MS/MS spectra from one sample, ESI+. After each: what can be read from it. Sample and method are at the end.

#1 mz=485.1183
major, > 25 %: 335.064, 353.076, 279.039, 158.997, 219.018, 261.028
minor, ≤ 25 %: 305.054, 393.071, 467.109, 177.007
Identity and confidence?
Formula only (level 4): C16H17FN8O9, [M+H]+. tR 1.9 min.
Fragment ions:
- 158.997 C5H2FNO4+•
- 279.039 C8H4FN8O3+
- 305.054 C10H6FN8O3+
- 353.076 C11H10FN8O5+
- 393.071 C13H10FN8O6+
- 467.109 C16H16FN8O8+

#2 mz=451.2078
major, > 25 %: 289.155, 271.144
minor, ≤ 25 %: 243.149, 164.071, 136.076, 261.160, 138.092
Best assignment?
C22H31N2O8+; most likely C22H30N2O8 as [M+H]+. No structure assigned. (p = 0.91). tR 3.7 min.
Fragment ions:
- 136.076 C8H10NO+
- 164.071 C9H10NO2+
- 243.149 C15H19N2O+
- 271.144 C16H19N2O2+
- 289.155 C16H21N2O3+

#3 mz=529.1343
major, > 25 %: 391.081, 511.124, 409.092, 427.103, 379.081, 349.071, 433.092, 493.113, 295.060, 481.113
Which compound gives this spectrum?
Composition C26H25O12+; not identified further. Likely class: Flavonoids. (p = 0.93). tR 4.0 min.
Fragment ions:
- 295.060 C17H11O5+
- 349.071 C20H13O6+
- 379.081 C21H15O7+
- 391.081 C22H15O7+
- 409.092 C22H17O8+
- 427.103 C22H19O9+
- 433.092 C24H17O8+
- 481.113 C25H21O10+
- 493.113 C26H21O10+
- 511.124 C26H23O11+

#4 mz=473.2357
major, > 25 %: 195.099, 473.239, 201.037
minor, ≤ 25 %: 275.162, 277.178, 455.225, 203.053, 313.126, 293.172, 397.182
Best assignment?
C21H38NaO10+; most likely C21H38O10 as [M+Na]+. No structure assigned. (p = 0.99). tR 4.2 min.
Fragment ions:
- 195.099 C9H16NaO3+
- 201.037 C6H10NaO6+
- 203.053 C6H12NaO6+
- 275.162 C15H24NaO3+
- 277.178 C15H26NaO3+
- 293.172 C15H26NaO4+
- 313.126 C13H22NaO7+
- 455.225 C21H36NaO9+
- 473.239 C21H38NaO10+ precursor

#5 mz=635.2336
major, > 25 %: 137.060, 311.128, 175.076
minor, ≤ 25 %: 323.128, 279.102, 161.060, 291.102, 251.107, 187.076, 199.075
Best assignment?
Composition C31H39O14+; not identified further. (p = 1.00). tR 4.3 min.
Fragment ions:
- 137.060 C8H9O2+
- 161.060 C10H9O2+
- 175.076 C11H11O2+
- 187.076 C12H11O2+
- 199.075 C13H11O2+
- 251.107 C17H15O2+
- 279.102 C18H15O3+
- 291.102 C19H15O3+
- 311.128 C19H19O4+
- 323.128 C20H19O4+

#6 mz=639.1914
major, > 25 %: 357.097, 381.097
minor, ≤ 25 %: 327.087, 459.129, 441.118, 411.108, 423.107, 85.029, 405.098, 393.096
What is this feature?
C29H35O16+; most likely C29H34O16 as [M+H]+. No structure assigned. Likely class: Flavonoids. (p = 0.99). tR 4.3 min.
Fragment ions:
- 327.087 C18H15O6+
- 357.097 C19H17O7+
- 381.097 C21H17O7+
- 411.108 C22H19O8+
- 441.118 C23H21O9+
- 459.129 C23H23O10+

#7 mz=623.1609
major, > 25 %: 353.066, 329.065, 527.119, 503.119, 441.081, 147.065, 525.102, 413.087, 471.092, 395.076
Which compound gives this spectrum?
C28H31O16+; most likely C28H30O16 as [M+H]+. No structure assigned. (p = 0.98). tR 4.6 min.
Fragment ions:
- 147.065 C6H11O4+
- 329.065 C17H13O7+
- 353.066 C19H13O7+
- 395.076 C21H15O8+
- 413.087 C21H17O9+
- 441.081 C22H17O10+
- 471.092 C23H19O11+
- 503.119 C24H23O12+
- 525.102 C26H21O12+
- 527.119 C26H23O12+

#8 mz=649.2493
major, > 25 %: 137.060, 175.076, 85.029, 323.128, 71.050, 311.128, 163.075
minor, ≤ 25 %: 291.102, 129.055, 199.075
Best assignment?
Composition C32H41O14+; not identified further. (p = 1.00). tR 4.6 min.
Fragment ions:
- 71.050 C4H7O+
- 85.029 C4H5O2+
- 129.055 C6H9O3+
- 137.060 C8H9O2+
- 163.075 C10H11O2+
- 175.076 C11H11O2+
- 199.075 C13H11O2+
- 291.102 C19H15O3+
- 311.128 C19H19O4+
- 323.128 C20H19O4+

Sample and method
Source: Ratibida pinnata
Instrument: Orbitrap Fusion
Setting: botanical garden, adult live plants
Material: leaf
Project: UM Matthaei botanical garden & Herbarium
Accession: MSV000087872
